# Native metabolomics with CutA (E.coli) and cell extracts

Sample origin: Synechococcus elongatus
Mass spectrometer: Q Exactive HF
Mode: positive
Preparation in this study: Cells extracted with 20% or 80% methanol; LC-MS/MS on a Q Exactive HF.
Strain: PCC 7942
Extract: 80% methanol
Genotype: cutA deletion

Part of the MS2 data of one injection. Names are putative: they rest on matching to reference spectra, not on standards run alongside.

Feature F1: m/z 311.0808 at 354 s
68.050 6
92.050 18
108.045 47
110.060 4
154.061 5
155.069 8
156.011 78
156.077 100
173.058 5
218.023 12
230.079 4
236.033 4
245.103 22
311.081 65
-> [M+H]+ of Sulfadimethoxine (C12H14N4O4S); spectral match. COc1cc(NS(=O)(=O)c2ccc(N)cc2)nc(OC)n1 Alternative with the same formula: Sulfadoxine (COc1ncnc(NS(=O)(=O)c2ccc(N)cc2)c1OC).
Peaks:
68.050 C4H6N+
92.050 C6H6N+
108.045 C6H6NO+
110.060 C6H8NO+
154.061 C6H8N3O2+
156.011 C6H6NO2S+
156.077 C6H10N3O2+
218.023 C6H8N3O4S+ (C6H7N lost)
245.103 C12H13N4O2+ (H2O2S lost)
311.081 precursor

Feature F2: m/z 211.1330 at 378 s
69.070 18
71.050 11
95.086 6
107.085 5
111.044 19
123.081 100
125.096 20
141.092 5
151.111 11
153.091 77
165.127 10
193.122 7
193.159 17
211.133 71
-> Composition C12H19O3+; not identified further.
Peaks:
69.070 C5H9+
71.050 C4H7O+
95.086 C7H11+
107.085 C8H11+
111.044 C6H7O2+
123.081 C8H11O+ (C4H8O2 lost)
125.096 C8H13O+ (C4H6O2 lost)
141.092 C8H13O2+ (C4H6O lost)
151.111 C10H15O+ (C2H4O2 lost)
153.091 C9H13O2+ (C3H6O lost)
165.127 C11H17O+ (CH2O2 lost)
193.122 C12H17O2+ (H2O lost)
211.133 precursor

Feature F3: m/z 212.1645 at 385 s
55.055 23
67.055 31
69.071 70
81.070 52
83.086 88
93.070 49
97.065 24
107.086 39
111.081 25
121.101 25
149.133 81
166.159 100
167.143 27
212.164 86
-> Level 3: related to the [M+H-H2O]+ ion of Dodecanedioic acid, O=C(O)CCCCCCCCCCC(=O)O, with +HN -O (-0.9840 Da). That gives C12H22NO2+. Probably O replaced by NH (such as acid to amide); the site is not known. The formula is firmer than the structure.
Peaks:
55.055 C4H7+
67.055 C5H7+
69.071 C5H9+
81.070 C6H9+
83.086 C6H11+
93.070 C7H9+
97.065 C6H9O+
107.086 C8H11+
111.081 C7H11O+
121.101 C9H13+ (C3H9NO2 lost)
149.133 C11H17+ (CH5NO2 lost)
166.159 C11H20N+ (CH2O2 lost)
167.143 C11H19O+ (CH3NO lost)
212.164 precursor

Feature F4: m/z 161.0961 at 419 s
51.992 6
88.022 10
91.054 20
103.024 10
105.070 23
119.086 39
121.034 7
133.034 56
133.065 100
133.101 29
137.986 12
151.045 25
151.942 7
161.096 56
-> Composition C11H13O+; not identified further.
Ranked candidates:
Ethyl 3-phenylpropionate, CCOC(=O)CCc1ccccc1 as [M+H-H2O]+ 32%
3-(4-ethylphenyl)propanoic Acid, CCc1ccc(CCC(=O)O)cc1 as [M+H-H2O]+ 4%
1-(4-ethylphenyl)prop-2-en-1-one, C=CC(=O)c1ccc(CC)cc1 as [M+H]+ 4%
something else 60%
Peaks:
91.054 C7H7+ (C4H6O lost)
105.070 C8H9+ (C3H4O lost)
119.086 C9H11+ (C2H2O lost)
133.065 C9H9O+ (C2H4 lost)
133.101 C10H13+ (CO lost)
161.096 precursor

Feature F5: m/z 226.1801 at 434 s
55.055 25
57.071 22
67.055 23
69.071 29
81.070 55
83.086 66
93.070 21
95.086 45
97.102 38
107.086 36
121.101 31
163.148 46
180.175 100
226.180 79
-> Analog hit: FA 13:1;O2 | [M+H-H2O]+ | delta -0.9840 | +HN -O. That gives C13H24NO2+. Likely change: O replaced by NH (such as acid to amide). The scaffold is a hypothesis.
Peaks:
55.055 C4H7+
57.071 C4H9+
67.055 C5H7+
69.071 C5H9+
81.070 C6H9+
83.086 C6H11+
93.070 C7H9+
95.086 C7H11+
97.102 C7H13+
107.086 C8H11+
121.101 C9H13+
163.148 C12H19+ (CH5NO2 lost)
180.175 C12H22N+ (CH2O2 lost)
226.180 precursor

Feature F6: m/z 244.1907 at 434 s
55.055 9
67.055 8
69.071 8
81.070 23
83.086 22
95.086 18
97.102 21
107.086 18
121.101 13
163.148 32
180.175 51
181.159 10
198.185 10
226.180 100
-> Ion C13H26NO3+, likely [M+H]+ of C13H25NO3; structure open.
Ranked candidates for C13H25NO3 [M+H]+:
13-amino-13-oxotridecanoic acid, NC(=O)CCCCCCCCCCCC(=O)O (in silico) 21%
something else 79%
Peaks:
55.055 C4H7+
67.055 C5H7+
69.071 C5H9+
81.070 C6H9+
83.086 C6H11+
95.086 C7H11+
97.102 C7H13+
107.086 C8H11+
121.101 C9H13+
163.148 C12H19+ (CH7NO3 lost)
180.175 C12H22N+ (CH2O2 + H2O lost)
181.159 C12H21O+ (CH5NO2 lost)
198.185 C12H24NO+ (CH2O2 lost)
226.180 C13H24NO2+ (H2O lost)

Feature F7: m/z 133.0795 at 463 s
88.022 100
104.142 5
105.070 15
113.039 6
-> Ion C5H13N2S+, likely [M+H]+ of C5H12N2S; structure open.
Ranked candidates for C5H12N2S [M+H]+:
Tetramethylthiourea, CN(C)C(=S)N(C)C 19%
N,N'-Diethylthiourea, CCNC(=S)NCC 8%
something else 73%
Peaks:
88.022 C3H6NS+ (C2H7N lost)

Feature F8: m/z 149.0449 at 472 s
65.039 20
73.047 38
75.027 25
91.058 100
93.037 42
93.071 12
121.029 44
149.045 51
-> No confident match or formula.

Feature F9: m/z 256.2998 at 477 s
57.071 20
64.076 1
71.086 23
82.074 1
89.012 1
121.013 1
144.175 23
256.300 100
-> Composition C17H38N+; not identified further.
Peaks:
57.071 C4H9+
71.086 C5H11+
144.175 C9H22N+
256.300 precursor

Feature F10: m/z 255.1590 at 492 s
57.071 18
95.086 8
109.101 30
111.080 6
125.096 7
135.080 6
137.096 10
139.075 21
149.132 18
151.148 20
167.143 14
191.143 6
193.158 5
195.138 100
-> Ion C14H23O4+, likely [M+H]+ of C14H22O4; structure open.
Peaks:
57.071 C4H9+
95.086 C7H11+
109.101 C8H13+
111.080 C7H11O+
125.096 C8H13O+
135.080 C9H11O+
137.096 C9H13O+
139.075 C8H11O2+
149.132 C11H17+
151.148 C11H19+
167.143 C11H19O+ (C3H4O3 lost)
191.143 C13H19O+ (CH2O2 + H2O lost)
193.158 C13H21O+ (CH2O3 lost)
195.138 C12H19O2+ (C2H4O2 lost)

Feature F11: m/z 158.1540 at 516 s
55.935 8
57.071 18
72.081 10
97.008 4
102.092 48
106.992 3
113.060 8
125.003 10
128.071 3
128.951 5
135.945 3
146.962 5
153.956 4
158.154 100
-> Composition C9H20NO+; not identified further.
Peaks:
57.071 C4H9+
72.081 C4H10N+ (C5H10O lost)
102.092 C5H12NO+ (C4H8 lost)
158.154 precursor

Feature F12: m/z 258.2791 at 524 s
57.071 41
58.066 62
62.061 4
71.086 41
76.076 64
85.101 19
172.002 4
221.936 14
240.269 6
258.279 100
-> Ion C16H36NO+, likely [M+H]+ of C16H35NO; structure open.
Peaks:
57.071 C4H9+
58.066 C3H8N+
62.061 C2H8NO+
71.086 C5H11+
76.076 C3H10NO+
85.101 C6H13+
240.269 C16H34N+ (H2O lost)
258.279 precursor

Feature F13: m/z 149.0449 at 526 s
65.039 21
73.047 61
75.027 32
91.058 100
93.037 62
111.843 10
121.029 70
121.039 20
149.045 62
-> No annotation.

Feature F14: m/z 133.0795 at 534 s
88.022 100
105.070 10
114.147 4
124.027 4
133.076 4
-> Ion C5H13N2S+, likely [M+H]+ of C5H12N2S; structure open.
Ranked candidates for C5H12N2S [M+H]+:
Tetramethylthiourea, CN(C)C(=S)N(C)C 41%
N,N'-Diethylthiourea, CCNC(=S)NCC 21%
3-ethyl-1,1-dimethylthiourea, CCNC(=S)N(C)C 6%
something else 32%
Peaks:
88.022 C3H6NS+ (C2H7N lost)

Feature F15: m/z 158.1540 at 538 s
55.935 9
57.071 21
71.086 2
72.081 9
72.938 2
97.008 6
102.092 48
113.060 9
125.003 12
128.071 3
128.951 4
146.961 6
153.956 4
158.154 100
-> Composition C9H20NO+; not identified further.
Peaks:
57.071 C4H9+
71.086 C5H11+ (C4H9NO lost)
72.081 C4H10N+ (C5H10O lost)
102.092 C5H12NO+ (C4H8 lost)
158.154 precursor

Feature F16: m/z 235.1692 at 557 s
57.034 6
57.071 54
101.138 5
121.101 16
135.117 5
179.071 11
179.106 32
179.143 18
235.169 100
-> Ion C15H23O2+, likely [M+H]+ of C15H22O2; structure open.
Peaks:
57.034 C3H5O+
57.071 C4H9+
121.101 C9H13+
135.117 C10H15+
179.106 C11H15O2+ (C4H8 lost)
179.143 C12H19O+ (C3H4O lost)
235.169 precursor

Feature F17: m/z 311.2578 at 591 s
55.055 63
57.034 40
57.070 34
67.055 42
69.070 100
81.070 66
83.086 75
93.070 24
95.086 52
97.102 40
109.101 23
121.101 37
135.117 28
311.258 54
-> Composition C19H35O3+; not identified further.
Peaks:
55.055 C4H7+
57.034 C3H5O+
57.070 C4H9+
67.055 C5H7+
69.070 C5H9+
81.070 C6H9+
83.086 C6H11+
93.070 C7H9+
95.086 C7H11+
97.102 C7H13+
109.101 C8H13+
121.101 C9H13+
135.117 C10H15+
311.258 precursor

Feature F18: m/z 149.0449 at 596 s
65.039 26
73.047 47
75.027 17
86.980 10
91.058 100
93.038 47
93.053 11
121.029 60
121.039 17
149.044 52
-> Not annotated.

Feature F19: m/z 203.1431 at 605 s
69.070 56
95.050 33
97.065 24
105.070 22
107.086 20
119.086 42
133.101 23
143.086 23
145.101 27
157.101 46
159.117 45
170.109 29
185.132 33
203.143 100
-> Composition C14H19O+; not identified further.
Peaks:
69.070 C5H9+
95.050 C6H7O+
97.065 C6H9O+
105.070 C8H9+ (C6H10O lost)
107.086 C8H11+ (C6H8O lost)
119.086 C9H11+ (C5H8O lost)
133.101 C10H13+ (C4H6O lost)
143.086 C11H11+ (C3H8O lost)
145.101 C11H13+ (C3H6O lost)
157.101 C12H13+ (C2H6O lost)
159.117 C12H15+ (C2H4O lost)
170.109 C13H14+•
203.143 precursor

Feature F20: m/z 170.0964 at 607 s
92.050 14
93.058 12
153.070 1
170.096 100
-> Composition C12H12N+; not identified further.
Peaks:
92.050 C6H6N+ (C6H6 lost)
93.058 C6H7N+•
153.070 C12H9+ (NH3 lost)
170.096 precursor

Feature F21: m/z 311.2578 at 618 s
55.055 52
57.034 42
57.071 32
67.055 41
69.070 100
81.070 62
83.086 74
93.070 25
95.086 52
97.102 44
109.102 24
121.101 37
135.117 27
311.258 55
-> Composition C19H35O3+; not identified further.
Peaks:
55.055 C4H7+
57.034 C3H5O+
57.071 C4H9+
67.055 C5H7+
69.070 C5H9+
81.070 C6H9+
83.086 C6H11+
93.070 C7H9+
95.086 C7H11+
97.102 C7H13+
109.102 C8H13+
121.101 C9H13+
135.117 C10H15+
311.258 precursor

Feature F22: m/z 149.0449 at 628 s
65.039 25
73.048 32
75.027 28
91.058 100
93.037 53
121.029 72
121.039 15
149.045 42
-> No annotation.

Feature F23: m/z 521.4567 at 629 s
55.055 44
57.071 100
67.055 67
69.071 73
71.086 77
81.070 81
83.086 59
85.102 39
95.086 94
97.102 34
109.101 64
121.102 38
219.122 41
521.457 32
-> Ion C33H61O4+, likely [M+H-H2O]+ of C33H62O5; structure open.
Peaks:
55.055 C4H7+
57.071 C4H9+
67.055 C5H7+
69.071 C5H9+
71.086 C5H11+
81.070 C6H9+
83.086 C6H11+
85.102 C6H13+
95.086 C7H11+
97.102 C7H13+
109.101 C8H13+
121.102 C9H13+
521.457 precursor

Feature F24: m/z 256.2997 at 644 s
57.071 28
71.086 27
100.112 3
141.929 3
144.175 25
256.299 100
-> Composition C17H38N+; not identified further. Class: Organonitrogen compounds.
Peaks:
57.071 C4H9+
71.086 C5H11+
100.112 C6H14N+
144.175 C9H22N+
256.299 precursor

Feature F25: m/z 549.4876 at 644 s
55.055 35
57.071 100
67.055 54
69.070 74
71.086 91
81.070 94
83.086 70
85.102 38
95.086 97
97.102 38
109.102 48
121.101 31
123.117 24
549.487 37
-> Ion C35H65O4+, likely [M+H-H2O]+ of C35H66O5; structure open. Class: Glycerolipids.
Peaks:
55.055 C4H7+
57.071 C4H9+
67.055 C5H7+
69.070 C5H9+
71.086 C5H11+
81.070 C6H9+
83.086 C6H11+
85.102 C6H13+
95.086 C7H11+
97.102 C7H13+
109.102 C8H13+
121.101 C9H13+
123.117 C9H15+
549.487 precursor

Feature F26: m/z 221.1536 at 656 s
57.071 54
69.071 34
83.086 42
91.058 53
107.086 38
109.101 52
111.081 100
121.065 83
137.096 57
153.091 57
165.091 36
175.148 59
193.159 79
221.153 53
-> Composition C14H21O2+; not identified further.
Peaks:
57.071 C4H9+
69.071 C5H9+
83.086 C6H11+
107.086 C8H11+
109.101 C8H13+
111.081 C7H11O+
121.065 C8H9O+
137.096 C9H13O+ (C5H8O lost)
153.091 C9H13O2+ (C5H8 lost)
165.091 C10H13O2+ (C4H8 lost)
175.148 C13H19+ (CH2O2 lost)
193.159 C13H21O+ (CO lost)
221.153 precursor

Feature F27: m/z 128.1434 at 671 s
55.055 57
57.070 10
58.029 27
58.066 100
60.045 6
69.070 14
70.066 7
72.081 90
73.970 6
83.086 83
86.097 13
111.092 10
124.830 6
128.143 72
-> Ion C8H18N+, likely [M+H]+ of C8H17N; structure open.
Ranked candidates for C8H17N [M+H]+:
N-ethylhex-2-en-1-amine, CCCC=CCNCC 10%
N,N,4-trimethylpent-3-en-1-amine, CC(C)=CCCN(C)C 8%
something else 82%
Peaks:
55.055 C4H7+ (C4H11N lost)
57.070 C4H9+ (C4H9N lost)
58.066 C3H8N+ (C5H10 lost)
69.070 C5H9+ (C3H9N lost)
70.066 C4H8N+ (C4H10 lost)
72.081 C4H10N+ (C4H8 lost)
83.086 C6H11+ (C2H7N lost)
86.097 C5H12N+ (C3H6 lost)
128.143 precursor

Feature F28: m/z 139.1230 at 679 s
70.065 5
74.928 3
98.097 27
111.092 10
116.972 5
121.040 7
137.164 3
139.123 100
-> Composition C8H15N2+; not identified further.
Peaks:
70.065 C4H8N+ (C4H7N lost)
98.097 C6H12N+ (C2H3N lost)
111.092 C6H11N2+ (C2H4 lost)
139.123 precursor

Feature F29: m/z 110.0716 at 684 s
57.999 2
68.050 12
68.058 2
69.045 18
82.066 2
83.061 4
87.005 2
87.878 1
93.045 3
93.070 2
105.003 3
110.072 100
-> Composition C5H8N3+; not identified further.
Peaks:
68.050 C4H6N+ (CH2N2 lost)
69.045 C3H5N2+ (C2H3N lost)
83.061 C4H7N2+ (HCN lost)
93.045 C5H5N2+ (NH3 lost)
110.072 precursor

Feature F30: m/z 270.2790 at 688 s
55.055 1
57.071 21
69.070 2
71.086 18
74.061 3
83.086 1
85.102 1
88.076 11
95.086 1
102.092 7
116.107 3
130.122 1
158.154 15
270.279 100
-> Ion C17H36NO+, likely [M+H]+ of C17H35NO; structure open.
Ranked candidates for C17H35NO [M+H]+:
N,N-bis(2-ethylhexyl)formamide, CCCCC(CC)CN(C=O)CC(CC)CCCC 21%
N,N-dioctylformamide, CCCCCCCCN(C=O)CCCCCCCC 6%
N-octylnonanamide, CCCCCCCCNC(=O)CCCCCCCC 4%
something else 69%
Peaks:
55.055 C4H7+
57.071 C4H9+
69.070 C5H9+
71.086 C5H11+
74.061 C3H8NO+
83.086 C6H11+
85.102 C6H13+
88.076 C4H10NO+
102.092 C5H12NO+
116.107 C6H14NO+
158.154 C9H20NO+
270.279 precursor
